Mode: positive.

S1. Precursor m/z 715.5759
715.5745:999[C40H80N2O6P+ precursor] 697.5370:10 697.4946:13 524.4759:10 184.0735:474[C5H15NO4P+] 124.9986:13
Result: SM 35:2;O2, C40H79N2O6P, [M+H]+; sphingomyelin by its class-specific fragments. RT = 342 s

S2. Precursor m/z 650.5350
650.5398:999[C39H72NO6+ precursor] 633.5116:194[C39H69O6+ loss of NH3] 632.5320:27 632.4924:54 615.4961:412[C39H67O5+ loss of H2O + NH3] 550.4445:284[C33H60NO5+ loss of C6H12O] 533.4228:657[C33H57O5+ loss of C6H15NO] 493.3889:192[C30H53O5+ loss of C9H19NO] 353.2757:80 351.2552:153[C21H35O4+] 339.2938:157[C24H37N+•] 337.2764:131[C21H37O3+] 265.2468:23 209.0866:31
Result: Tentative composition C39H72NO6+. Another ion of the same compound would help confirm this. (p = 0.55). RT = 349 s

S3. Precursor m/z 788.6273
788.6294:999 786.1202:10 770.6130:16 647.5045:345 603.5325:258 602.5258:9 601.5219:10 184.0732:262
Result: No confident match or formula. RT = 353 s

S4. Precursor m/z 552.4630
552.4664:309[C33H62NO5+ precursor] 535.4379:185[C33H59O5+ loss of NH3] 534.4893:318 517.4249:999[C33H57O4+ loss of H2O + NH3] 516.4763:141 515.7762:31 504.4816:47 339.2839:26 337.2735:288[C21H37O3+] 335.2568:96[C21H35O3+] 280.2664:23 262.2542:203[C18H32N+] 261.2181:51 257.2107:136[C15H29O3+] 255.1946:192[C15H27O3+] 250.2538:49[C17H32N+] 243.2120:27 163.1535:27
Result: Ion formula C33H62NO5+; adduct and structure open. (p = 0.99). RT = 362 s

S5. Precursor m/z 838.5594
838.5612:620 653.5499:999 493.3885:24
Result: PS 40:5, C46H80NO10P, [M+H]+; phosphatidylserine by its class-specific fragments. Only the total of carbons and double bonds is known. RT = 363 s

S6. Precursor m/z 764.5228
623.5046:999[C41H67O4+ loss of C2H8NO4P] 579.5294:25 337.2748:80[C21H37O3+] 184.0736:139[C5H15NO4P+]
Result: Ion formula C43H75NO8P+; adduct and structure open. (p = 0.99). RT = 365 s

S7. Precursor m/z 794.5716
794.5740:999[C45H81NO8P+ precursor] 777.5838:19 776.5662:10[C45H79NO7P+ loss of H2O] 759.5713:26 743.5672:10 725.5848:8 653.5494:16 615.5010:10[C39H67O5+ loss of C6H14NO3P] 605.5385:18 605.4773:54 603.5345:10[C39H71O4+ loss of C6H10NO4P] 599.5058:11[C39H67O4+ loss of C6H14NO4P] 521.3469:106 503.3307:7 467.3755:57[C28H51O5+] 465.3558:17[C28H49O5+] 293.2122:43[C18H29O3+] 184.0734:173[C5H15NO4P+]
Result: Ion formula C45H81NO8P+; adduct and structure open. Likely class: Glycerophospholipids. (p = 0.96). RT = 366 s

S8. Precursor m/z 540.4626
540.4609:456[C32H62NO5+ precursor] 523.4289:22 522.5321:22 505.4283:999[C32H57O4+ loss of H2O + NH3] 337.3023:26 337.2750:799[C21H37O3+] 263.2379:83[C18H31O+] 257.2301:23 257.2120:23 245.2312:22 243.1969:423[C14H27O3+] 169.1599:47[C11H21O+] 109.1016:40 81.0691:21 72.0489:33
Result: Lipid: DG 11:0_18:2 (C32H58O5, [M+NH4]+). RT = 367 s

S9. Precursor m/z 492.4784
492.4738:917[C32H62NO2+ precursor] 474.4682:300[C32H60NO+ loss of H2O] 282.2738:289 264.2695:999[C18H34N+] 237.2388:53 236.2400:782
Result: Fragments are those of a ceramide. Mass fits Cer 32:1;O2, C32H63NO3, as [M+H-H2O]+. Sum composition; the individual chains are not resolved. RT = 375 s

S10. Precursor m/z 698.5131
698.5143:999[C39H73NO7P+ precursor] 557.4950:144[C37H65O3+ loss of C2H8NO4P] 549.4942:70[C38H63NO+•] 460.2926:25 453.3192:33 436.2850:24[C21H43NO6P+] 425.2944:40 399.2771:37 390.2774:58[C20H41NO4P+] 388.2906:18 388.2611:113[C20H39NO4P+] 364.2638:23 362.2484:40 339.2948:19 337.2777:130[C24H35N+•] 313.2830:15 311.2584:253[C19H35O3+] 309.2412:78[C19H33O3+]
Result: C39H73NO7P+; most likely C39H72NO7P as [M+H]+. No structure assigned. (p = 0.92). RT = 378 s

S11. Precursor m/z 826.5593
826.5596:999[C45H81NO10P+ precursor] 808.6242:16 808.5891:15 768.5609:12 766.5707:18 739.4589:22[C40H68O10P+ loss of C5H13N] 654.5523:23 641.5516:488[C42H73O4+ loss of C3H8NO6P] 627.5359:544[C41H71O4+ loss of C4H10NO6P] 603.5376:13 547.4791:12 502.2922:15 493.3880:13 467.4117:14 361.2752:17 355.3218:32[C22H43O3+] 341.3064:52[C21H41O3+] 184.0746:12
Result: phosphatidylserine; PS 39:4; C45H80NO10P; [M+H]+. Sum composition; the individual chains are not resolved. RT = 379 s

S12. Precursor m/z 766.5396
766.5491:999[C43H77NO8P+ precursor] 631.4555:25 625.5179:603 624.5119:23 623.5264:18 581.5408:430 580.5389:131 579.5347:108[C37H71O4+ loss of C6H6NO4P] 449.2831:13 437.3219:27[C26H46O3P+] 361.2731:12 184.0731:59[C5H15NO4P+]
Result: Formula only (level 4): ion C43H77NO8P+; adduct uncertain. RT = 381 s

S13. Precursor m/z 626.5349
624.5432:125 609.5103:290[C37H69O6+ loss of NH3] 591.5010:999[C37H67O5+ loss of H2O + NH3] 573.4891:73[C37H65O4+ loss of 2 H2O + NH3] 566.4182:205 493.4303:211[C34H55NO+•] 483.3712:61[C28H51O6+ loss of C9H21N] 467.3757:108[C28H51O5+ loss of C9H21NO] 353.2666:281 340.2920:246 339.2893:169[C21H39O3+] 335.2625:61 313.2732:615[C19H37O3+] 279.2307:74 261.2185:140 243.2117:67[C18H27+] 227.1296:99[C12H19O4+] 135.1174:68[C10H15+]
Result: Ion formula C37H72NO6+; adduct and structure open. (p = 0.99). RT = 385 s

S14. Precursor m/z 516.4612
481.4262:999[C30H57O4+ loss of H2O + NH3] 313.2721:143 299.2632:469 285.2381:218 271.2274:80[C16H31O3+] 257.2120:285[C15H29O3+] 243.1982:334[C17H25N+•] 81.0742:58
Result: Ion formula C30H62NO5+; adduct and structure open. (p = 1.00). RT = 387 s

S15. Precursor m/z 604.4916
604.4919:566[C37H66NO5+ precursor] 587.4704:209[C37H63O5+ loss of NH3] 569.4579:264[C37H61O4+ loss of H2O + NH3] 495.4143:22 337.2741:999[C21H37O3+] 307.2282:106[C19H31O3+] 285.2421:35 283.2290:25 233.1881:66 215.1779:26 121.1014:21
Result: Level 3: DG 16:3_18:2 | C37H62O5 | [M+NH4]+. Chain lengths come from the fragments; sn-positions and double-bond positions are open. RT = 395 s

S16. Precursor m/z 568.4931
568.4955:606[C34H66NO5+ precursor] 533.4591:999[C34H61O4+ loss of H2O + NH3] 337.2755:713[C21H37O3+] 325.2797:80 311.2627:117[C22H33N+•] 271.2513:36 271.2278:643[C16H31O3+] 215.2037:49 149.1321:40[C11H17+]
Result: Fragments are those of a diacylglycerol. Mass fits DG 13:0_18:2, C34H62O5, as [M+NH4]+. Double-bond positions are not determined. RT = 400 s

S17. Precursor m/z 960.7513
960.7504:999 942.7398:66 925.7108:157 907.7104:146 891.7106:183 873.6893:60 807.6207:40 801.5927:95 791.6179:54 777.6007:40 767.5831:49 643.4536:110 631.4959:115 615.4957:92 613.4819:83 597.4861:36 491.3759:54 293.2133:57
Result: Not annotated. RT = 409 s

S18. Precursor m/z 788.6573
786.1097:94 603.5319:20 186.0783:170 185.0769:419 184.0740:999[C5H15NO4P+] 125.0004:50[C2H6O4P+]
Result: [M+H]+ of PC O-37:1, C45H90NO7P. (p = 0.94). RT = 411 s

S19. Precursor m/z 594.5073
594.5084:362[C36H68NO5+ precursor] 577.4836:164[C36H65O5+ loss of NH3] 577.4636:23 559.4729:999[C36H63O4+ loss of H2O + NH3] 337.2760:333[C21H37O3+] 335.2562:162 325.2878:34 299.2608:167 297.2409:241 261.2238:26 245.2306:33 163.1487:22 135.1178:33 121.1033:23 67.0579:23
Result: Fragments are those of a diacylglycerol. Mass fits DG 33:3, C36H64O5, as [M+NH4]+. RT = 415 s

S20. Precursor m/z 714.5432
714.5417:999[C40H77NO7P+ precursor] 712.3046:15 696.5291:22 591.4983:22 575.5047:20[C37H67O4+ loss of C3H10NO3P] 573.5236:108[C38H69O3+ loss of C2H8NO4P] 555.5364:16[C35H71O4+ loss of C5H6NO3P] 441.3202:17 423.3195:34 407.3186:43[C25H43O4+] 390.2787:89 383.3141:70[C23H43O4+] 378.2781:115 376.2609:116[C19H39NO4P+] 339.2901:261[C21H39O3+] 337.2730:203[C21H37O3+] 325.2735:121[C20H37O3+] 251.2405:17
Result: C40H77NO7P+; most likely C40H76NO7P as [M+H]+. No structure assigned. (p = 0.92). RT = 418 s

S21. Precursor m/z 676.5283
676.5272:999[C37H75NO7P+ precursor] 658.5144:39 616.1752:39 535.5085:150 438.3022:20 436.2797:30 392.2930:30 364.2614:374[C18H39NO4P+] 313.2739:903[C19H37O3+] 312.2892:21 285.2426:45[C17H33O3+] 279.2678:30 266.2864:38[C18H36N+] 257.2474:21[C16H33O2+]
Result: C37H74NO7P, [M+H]+: PE O-32:1 or an isomer (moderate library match). Only the total of carbons and double bonds is known. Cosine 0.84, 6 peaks. RT = 423 s

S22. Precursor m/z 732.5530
732.5630:999[C40H79NO8P+ precursor] 601.5172:52[C39H69O4+ loss of CH10NO4P] 599.5019:32 591.5351:929[C38H71O4+ loss of C2H8NO4P] 573.4839:27 435.3120:32 337.2730:87[C21H37O3+] 311.2575:86[C19H35O3+] 184.0743:146[C5H15NO4P+]
Result: Ion formula C40H79NO8P+; adduct and structure open. (p = 0.99). RT = 428 s

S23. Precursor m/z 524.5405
524.5397:999[C34H70NO2+ precursor] 522.8619:15 506.5300:421[C34H68NO+ loss of H2O] 504.9490:14 286.3104:87[C18H40NO+] 268.3012:682[C18H38N+] 256.2657:145[C16H34NO+] 240.2421:17 239.2350:16 212.2092:18 211.2051:20 184.0739:16 109.1025:14 95.0872:15 85.1033:15 81.0731:19 71.0883:18 57.0737:19
Result: C34H70NO2+; most likely C34H69NO2 as [M+H]+. No structure assigned. (p = 0.98). RT = 448 s.
Ranked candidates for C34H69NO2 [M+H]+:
- N-[(2S,3R)-3-hydroxyoctadecan-2-yl]hexadecanamide, CCCCCCCCCCCCCCCC(=O)NC(C)C(O)CCCCCCCCCCCCCCC: 30%
- none of these: 70%

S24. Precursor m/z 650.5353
650.5351:999[C39H72NO6+ precursor] 633.5073:94[C39H69O6+ loss of NH3] 601.5165:16 573.4895:246[C37H65O4+ loss of C2H7NO2] 545.4588:268[C35H61O4+ loss of C4H11NO2] 461.3599:12 407.3176:311[C25H43O4+] 381.3026:14 379.2855:490[C23H39O4+] 353.2695:522[C21H37O4+] 339.2913:31[C21H39O3+] 337.2719:20 263.2390:55[C18H31O+] 245.2259:16 237.2237:16 209.1925:14 135.1188:16 121.1030:17
Result: [M+NH4]+ of TG 36:3, C39H68O6 (rule-based lipid annotation). Only the total of carbons and double bonds is known. RT = 458 s

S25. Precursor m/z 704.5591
704.5601:999[C39H79NO7P+ precursor] 686.5363:12 686.4726:11 563.5419:104[C37H71O3+ loss of C2H8NO4P] 466.3356:12 436.2787:21 421.2650:12 392.2931:229[C20H43NO4P+] 364.2609:80[C18H39NO4P+] 341.3049:140[C21H41O3+] 313.2748:415[C19H37O3+] 307.3028:21 294.3185:30 279.2747:17 257.2471:11 184.0729:23[C5H15NO4P+] 155.0089:11 85.1085:11
Result: Ion formula C39H79NO7P+; adduct and structure open. (p = 1.00). RT = 459 s

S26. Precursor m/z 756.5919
756.5935:999[C43H83NO7P+ precursor] 738.5931:22 721.5992:16 615.5694:96[C41H75O3+ loss of C2H8NO4P] 577.5168:26[C37H69O4+ loss of C6H14NO3P] 551.5061:28[C35H67O4+] 488.3108:12 483.3678:32 418.3103:54[C22H45NO4P+] 393.3369:43[C25H45O3+] 392.2942:86 390.2781:71 367.3217:136[C23H43O3+] 365.3048:201[C23H41O3+] 364.2616:23[C18H39NO4P+] 341.3045:12[C21H41O3+] 339.2914:105[C21H39O3+] 313.2762:15[C19H37O3+]
Result: [M+H]+ of PE O-38:3, C43H82NO7P. (p = 0.94). RT = 467 s

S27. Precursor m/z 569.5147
551.5037:999[C35H67O4+ loss of H2O] 341.3079:21 313.2747:651[C19H37O3+] 239.2366:24
Result: Tentative composition C35H69O5+. RT = 473 s

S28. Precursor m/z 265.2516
265.2537:999[C18H33O+ precursor] 247.2418:219[C18H31+ loss of H2O] 205.1908:44 165.1681:39 163.1549:44 149.1308:39 135.1173:194[C10H15+ loss of C8H18O] 121.1010:217[C9H13+ loss of C9H20O] 111.1170:43[C8H15+ loss of C10H18O] 109.1018:65[C8H13+ loss of C10H20O] 97.1021:51[C7H13+ loss of C11H20O] 95.0862:66[C7H11+ loss of C11H22O] 83.0894:47 81.0716:76 79.0565:37 69.0743:67 67.0636:36 55.0573:36
Result: Ion formula C18H33O+; adduct and structure open. Possibly formed in the source. (p = 0.93). RT = 481 s

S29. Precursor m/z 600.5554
583.5305:36 565.5190:999[C36H69O4+ loss of H2O + NH3] 341.3078:58[C21H41O3+] 327.2898:143[C20H39O3+] 313.2761:149[C19H37O3+] 299.2590:55[C18H35O3+]
Result: Tentative composition C36H74NO5+. RT = 491 s

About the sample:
Species named by the depositors: Homo sapiens/Rattus norvegicus
Method: QTOF positive mode
Title: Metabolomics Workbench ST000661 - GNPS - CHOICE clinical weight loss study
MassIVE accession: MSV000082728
